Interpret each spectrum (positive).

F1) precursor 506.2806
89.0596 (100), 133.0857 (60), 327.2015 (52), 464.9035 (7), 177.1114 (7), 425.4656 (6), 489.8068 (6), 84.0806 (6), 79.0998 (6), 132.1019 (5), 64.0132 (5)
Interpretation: Main product ions: 327.2015 C14H31O8+, 89.0596 C4H9O2+. Likely formula C20H40O13 ([M+NH4]+, ion C20H44NO13+). Class: Organooxygen compounds. Eluted at 2.1 min.
Possible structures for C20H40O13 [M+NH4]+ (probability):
  20% OCCOCCOCCOCCOCCOCCOCCOC1OC(CO)C(O)C(O)C1O (in silico)
  80% none of these

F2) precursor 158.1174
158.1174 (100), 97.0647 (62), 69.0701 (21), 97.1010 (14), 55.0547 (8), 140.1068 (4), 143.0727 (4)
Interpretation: The ion is C8H16NO2+. Eluted at 2.1 min.

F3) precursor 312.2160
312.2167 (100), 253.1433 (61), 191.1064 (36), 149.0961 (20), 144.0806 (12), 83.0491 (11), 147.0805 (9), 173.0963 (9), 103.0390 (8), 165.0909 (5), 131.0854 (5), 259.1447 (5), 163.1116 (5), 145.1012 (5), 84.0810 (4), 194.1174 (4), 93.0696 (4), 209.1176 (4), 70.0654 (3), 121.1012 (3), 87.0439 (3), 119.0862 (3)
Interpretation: Likely formula C17H30NO4 ([M]+, ion C17H30NO4+). Eluted at 2.1 min.
Possible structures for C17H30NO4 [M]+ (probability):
  11% C[N+](C)(C)CCOC(=O)CC1CCC(=O)C1CC=CCCO (in silico)
  89% none of these

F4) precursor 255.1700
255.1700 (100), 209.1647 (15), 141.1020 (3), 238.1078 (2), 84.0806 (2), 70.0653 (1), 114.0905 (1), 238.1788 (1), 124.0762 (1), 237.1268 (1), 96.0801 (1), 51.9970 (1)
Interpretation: Likely formula C13H22N2O3 ([M+H]+, ion C13H23N2O3+). Class: Carboxylic acids and derivatives. Eluted at 2.1 min.

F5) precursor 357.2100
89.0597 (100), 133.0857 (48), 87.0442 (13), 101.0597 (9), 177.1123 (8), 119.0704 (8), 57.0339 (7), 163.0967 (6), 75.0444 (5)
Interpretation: Likely formula C15H32O9 ([M+H]+, ion C15H33O9+). Class: Glycerolipids. Eluted at 2.1 min.
Possible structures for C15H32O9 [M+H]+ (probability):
  10% 1,3-bis[2-[2-(2-hydroxyethoxy)ethoxy]ethoxy]propan-2-ol, OCCOCCOCCOCC(O)COCCOCCOCCO
  7% OCCOCCOCCOCCOCC(O)COCCOCCO (in silico)
  83% none of these

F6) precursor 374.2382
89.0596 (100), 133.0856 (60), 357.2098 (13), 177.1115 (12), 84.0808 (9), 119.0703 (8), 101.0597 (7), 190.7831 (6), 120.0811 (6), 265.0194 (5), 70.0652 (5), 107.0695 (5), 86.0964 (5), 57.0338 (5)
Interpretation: Assigned ions: 177.1115 C8H17O4+, 119.0703 C5H11O3+, 107.0695 C4H11O3+, 101.0597 C5H9O2+, 89.0596 C4H9O2+, 57.0338 C3H5O+. Likely formula C15H32O9 ([M+NH4]+, ion C15H36NO9+). Class: Glycerolipids. Eluted at 2.1 min.
Possible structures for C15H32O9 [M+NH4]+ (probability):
  31% 1,3-bis[2-[2-(2-hydroxyethoxy)ethoxy]ethoxy]propan-2-ol, OCCOCCOCCOCC(O)COCCOCCOCCO
  7% OCCOCCOCC(COCCOCCO)OCCOCCO
  4% OCCOCCOCCOCCOCCOCCOCC(O)CO
  58% none of these

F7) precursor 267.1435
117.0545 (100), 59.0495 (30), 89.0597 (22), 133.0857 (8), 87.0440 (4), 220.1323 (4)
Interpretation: Fragments: 117.0545 C5H9O3+, 89.0597 C4H9O2+, 59.0495 C3H7O+. The ion is C11H23O7+. Class: Carboxylic acids and derivatives. Eluted at 2.1 min.

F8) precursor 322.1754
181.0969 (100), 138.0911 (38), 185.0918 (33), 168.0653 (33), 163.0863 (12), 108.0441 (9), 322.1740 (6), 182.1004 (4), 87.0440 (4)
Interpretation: Ion formula probably C16H24N3O4+. This ion alone may not settle the call. Eluted at 2.2 min.

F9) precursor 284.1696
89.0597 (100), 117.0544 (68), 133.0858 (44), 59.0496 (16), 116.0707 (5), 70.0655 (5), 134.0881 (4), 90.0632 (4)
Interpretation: Assigned ions: 117.0544 C5H9O3+, 89.0597 C4H9O2+, 59.0496 C3H7O+. Likely formula C11H22O7 ([M+NH4]+, ion C11H26NO7+). Eluted at 2.2 min.
Possible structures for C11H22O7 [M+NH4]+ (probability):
  13% O=COCCOCCOCCOCCOCCO (in silico)
  6% COC(=O)COCCOCCOCCOCCO
  81% none of these

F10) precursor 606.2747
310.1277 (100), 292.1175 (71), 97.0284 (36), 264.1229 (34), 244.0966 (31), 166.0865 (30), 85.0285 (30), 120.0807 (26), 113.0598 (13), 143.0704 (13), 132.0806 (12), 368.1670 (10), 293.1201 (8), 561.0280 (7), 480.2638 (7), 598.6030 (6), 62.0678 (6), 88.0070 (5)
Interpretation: The ion is best explained as C27H44NO14+. Eluted at 2.2 min.

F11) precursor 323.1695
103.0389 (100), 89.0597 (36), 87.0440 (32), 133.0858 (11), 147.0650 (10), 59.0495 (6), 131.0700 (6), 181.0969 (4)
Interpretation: Peaks explained: 103.0389 C4H7O3+, 89.0597 C4H9O2+. The ion is C14H27O8+. Eluted at 2.2 min.
Possible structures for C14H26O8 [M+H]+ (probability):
  43% 1,4,7,10,13,16,19-heptaoxacyclohenicosan-2-one, O=C1COCCOCCOCCOCCOCCOCCO1
  57% none of these

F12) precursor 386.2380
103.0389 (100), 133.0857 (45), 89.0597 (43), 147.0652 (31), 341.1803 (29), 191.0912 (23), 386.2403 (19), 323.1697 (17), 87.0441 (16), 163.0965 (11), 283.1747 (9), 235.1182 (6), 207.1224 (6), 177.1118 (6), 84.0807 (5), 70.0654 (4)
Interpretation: Fragments: 103.0389 C4H7O3+, 89.0597 C4H9O2+. Likely formula C16H32O9 ([M+NH4]+, ion C16H36NO9+). Eluted at 2.2 min.
Possible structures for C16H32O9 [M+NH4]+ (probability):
  14% CCOC(=O)COCCOCCOCCOCCOCCOCCO
  86% none of these

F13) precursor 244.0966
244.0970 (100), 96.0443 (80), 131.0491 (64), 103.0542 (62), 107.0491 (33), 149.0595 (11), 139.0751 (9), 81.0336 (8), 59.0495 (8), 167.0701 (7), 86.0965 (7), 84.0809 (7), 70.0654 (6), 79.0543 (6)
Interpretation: The ion is C14H14NO3+. May be an in-source fragment of F10. Eluted at 2.2 min.

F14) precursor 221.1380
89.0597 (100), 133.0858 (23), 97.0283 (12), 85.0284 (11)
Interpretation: Likely formula C10H20O5 ([M+H]+, ion C10H21O5+). Class: Organooxygen compounds. Eluted at 2.2 min.
Possible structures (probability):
  27% 15-Crown-5, C1COCCOCCOCCOCCO1 as [M+H]+
  20% pentaethylene glycol, OCCOCCOCCOCCOCCO as [M+H-H2O]+
  5% 1,2,5,8,11-pentaoxacyclopentadecane, C1CCOOCCOCCOCCOC1 as [M+H]+
  48% none of these

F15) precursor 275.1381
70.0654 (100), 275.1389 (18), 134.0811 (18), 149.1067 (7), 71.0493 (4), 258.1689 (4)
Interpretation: Likely formula C15H18N2O3 ([M+H]+, ion C15H19N2O3+). Class: Carboxylic acids and derivatives. Eluted at 2.3 min.
Possible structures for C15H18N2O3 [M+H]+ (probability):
  32% O=C(O)C1Cc2ccccc2CN1C(=O)C1CCCN1
  5% O=C(NC1(C(=O)O)Cc2ccccc2C1)C1CCCN1 (in silico)
  4% O=C(O)C1c2ccccc2CCN1C(=O)C1CCCN1
  59% none of these

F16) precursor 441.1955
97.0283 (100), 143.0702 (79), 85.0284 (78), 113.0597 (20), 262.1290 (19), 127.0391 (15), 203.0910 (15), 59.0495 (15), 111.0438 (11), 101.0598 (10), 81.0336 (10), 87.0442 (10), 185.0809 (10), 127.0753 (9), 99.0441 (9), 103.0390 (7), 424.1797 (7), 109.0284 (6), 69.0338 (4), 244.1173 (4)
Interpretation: The ion is C18H33O12+. Eluted at 2.4 min.

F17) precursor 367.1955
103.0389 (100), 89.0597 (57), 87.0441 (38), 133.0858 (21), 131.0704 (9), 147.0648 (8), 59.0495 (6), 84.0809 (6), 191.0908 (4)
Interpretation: Likely formula C16H30O9 ([M+H]+, ion C16H31O9+). Eluted at 2.4 min.
Possible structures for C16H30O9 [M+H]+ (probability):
  17% O=C1COCCOCCOCCOCCOCCOCCOCCO1 (in silico)
  83% none of these

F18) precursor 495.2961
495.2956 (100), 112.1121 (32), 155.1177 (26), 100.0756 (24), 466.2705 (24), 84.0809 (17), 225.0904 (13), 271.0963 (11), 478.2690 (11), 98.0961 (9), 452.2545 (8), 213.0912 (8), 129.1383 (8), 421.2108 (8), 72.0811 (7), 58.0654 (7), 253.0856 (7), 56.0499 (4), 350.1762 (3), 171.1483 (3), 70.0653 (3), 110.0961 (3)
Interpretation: Likely formula C28H38N4O4 ([M+H]+, ion C28H39N4O4+). Class: Macrolactams. Eluted at 2.5 min.
Possible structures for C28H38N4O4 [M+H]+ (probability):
  17% O=C1CC2NCCCNCCCCN(CCCN1)C(=O)CCc1ccc(O)c(c1)Oc1ccc2cc1 (in silico)
  3% O=C1CC2NCCCNCCCCN(CCCN1)C(=O)C(Cc1ccc(O)cc1)c1cc2ccc1O (in silico)
  80% none of these

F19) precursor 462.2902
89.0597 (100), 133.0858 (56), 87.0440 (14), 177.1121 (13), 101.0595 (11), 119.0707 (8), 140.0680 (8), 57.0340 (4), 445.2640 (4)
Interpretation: Fragments: 177.1121 C8H17O4+, 89.0597 C4H9O2+, 87.0440 C4H7O2+. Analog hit: undecaethylene glycol | OCCOCCOCCOCCOCCOCCOCCOCCOCCOCCOCCO | [M+NH4]+ | delta -58.0419 | -C3H6O. 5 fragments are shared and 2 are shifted. Likely C19H40O11, observed as [M+NH4]+. Treat the relationship as a lead only. Eluted at 2.5 min.

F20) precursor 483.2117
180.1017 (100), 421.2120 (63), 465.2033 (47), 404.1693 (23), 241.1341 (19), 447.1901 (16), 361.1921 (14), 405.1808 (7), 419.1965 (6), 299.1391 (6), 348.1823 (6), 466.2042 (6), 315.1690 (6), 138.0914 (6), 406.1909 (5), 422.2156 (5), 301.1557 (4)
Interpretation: Assigned ions: 465.2033 C26H29N2O6+, 447.1901 C26H27N2O5+, 421.2120 C25H29N2O4+, 404.1693 C21H26NO7+, 241.1341 C15H17N2O+, 180.1017 C10H14NO2+. The ion is C26H31N2O7+. Eluted at 2.6 min.

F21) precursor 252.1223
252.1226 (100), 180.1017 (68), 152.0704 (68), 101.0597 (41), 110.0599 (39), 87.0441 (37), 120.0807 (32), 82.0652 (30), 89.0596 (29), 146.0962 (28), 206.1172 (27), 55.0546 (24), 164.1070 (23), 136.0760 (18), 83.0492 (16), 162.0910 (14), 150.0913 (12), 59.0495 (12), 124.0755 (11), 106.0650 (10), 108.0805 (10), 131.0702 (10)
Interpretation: Peaks explained: 180.1017 C10H14NO2+, 152.0704 C8H10NO2+, 120.0807 C8H10N+, 110.0599 C6H8NO+, 101.0597 C5H9O2+, 87.0441 C4H7O2+. Likely formula C13H17NO4 ([M+H]+, ion C13H18NO4+). Eluted at 2.6 min.

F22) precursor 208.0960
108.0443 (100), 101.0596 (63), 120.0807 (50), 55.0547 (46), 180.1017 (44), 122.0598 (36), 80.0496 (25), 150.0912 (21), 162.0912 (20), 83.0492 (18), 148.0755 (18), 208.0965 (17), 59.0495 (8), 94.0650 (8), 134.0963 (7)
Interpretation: The ion is C11H14NO3+. Eluted at 2.6 min.
Possible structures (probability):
  6% 5-[2-formyl-5-(hydroxymethyl)pyrrol-1-yl]pentanoic acid, O=Cc1ccc(CO)n1CCCCC(=O)O as [M+H-H2O]+ (in silico)
  6% CC(C)C1C(=O)OCc2ccc(C=O)n21 as [M+H]+
  3% CC(CC(=O)O)Cn1c(C=O)ccc1CO as [M+H-H2O]+ (in silico)
  85% none of these

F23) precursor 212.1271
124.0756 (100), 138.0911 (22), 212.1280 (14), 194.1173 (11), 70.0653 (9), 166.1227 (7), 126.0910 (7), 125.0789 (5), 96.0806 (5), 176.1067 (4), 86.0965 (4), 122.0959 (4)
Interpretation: Main product ions: 194.1173 C11H16NO2+, 138.0911 C8H12NO+, 124.0756 C7H10NO+. The ion is C11H18NO3+. Eluted at 2.6 min.

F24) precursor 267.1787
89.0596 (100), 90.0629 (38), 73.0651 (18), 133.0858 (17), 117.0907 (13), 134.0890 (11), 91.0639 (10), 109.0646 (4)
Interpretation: Fragment formulas: 117.0907 C6H13O2+, 89.0596 C4H9O2+, 73.0651 C4H9O+. Likely formula C12H26O6 ([M+H]+, ion C12H27O6+). Class: Organooxygen compounds. Eluted at 2.6 min.
Possible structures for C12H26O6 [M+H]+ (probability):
  45% 3,6,9,12,15-Pentaoxaheptadecan-1-ol, CCOCCOCCOCCOCCOCCO
  55% none of these

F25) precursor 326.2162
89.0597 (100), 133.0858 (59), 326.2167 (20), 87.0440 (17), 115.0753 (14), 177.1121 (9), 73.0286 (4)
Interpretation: Peaks explained: 177.1121 C8H17O4+, 115.0753 C6H11O2+, 89.0597 C4H9O2+, 87.0440 C4H7O2+, 73.0286 C3H5O2+. Likely formula C14H28O7 ([M+NH4]+, ion C14H32NO7+). Eluted at 2.6 min.
Possible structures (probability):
  45% 21-Crown-7, C1COCCOCCOCCOCCOCCOCCO1 as [M+NH4]+
  12% C=COCCOCCOCCOCCOCCOCCO as [M+NH4]+
  7% 2-methyl-1,3,6,9,12,15,18-heptaoxacycloicosane, CC1OCCOCCOCCOCCOCCOCCO1 as [M+NH4]+
  3% NCCOCCOCCOCCOCCOCCOCCO as [M+H]+
  33% none of these

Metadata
Organism or sample type: Homo sapiens
Acquired on: Q Exactive
Treatment: baseline (normal sleep)
Method: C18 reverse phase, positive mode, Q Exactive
Time: visit 1
Material: stool
Extract: ethanol-water (9:1)
Study: ONR Primary - Stool
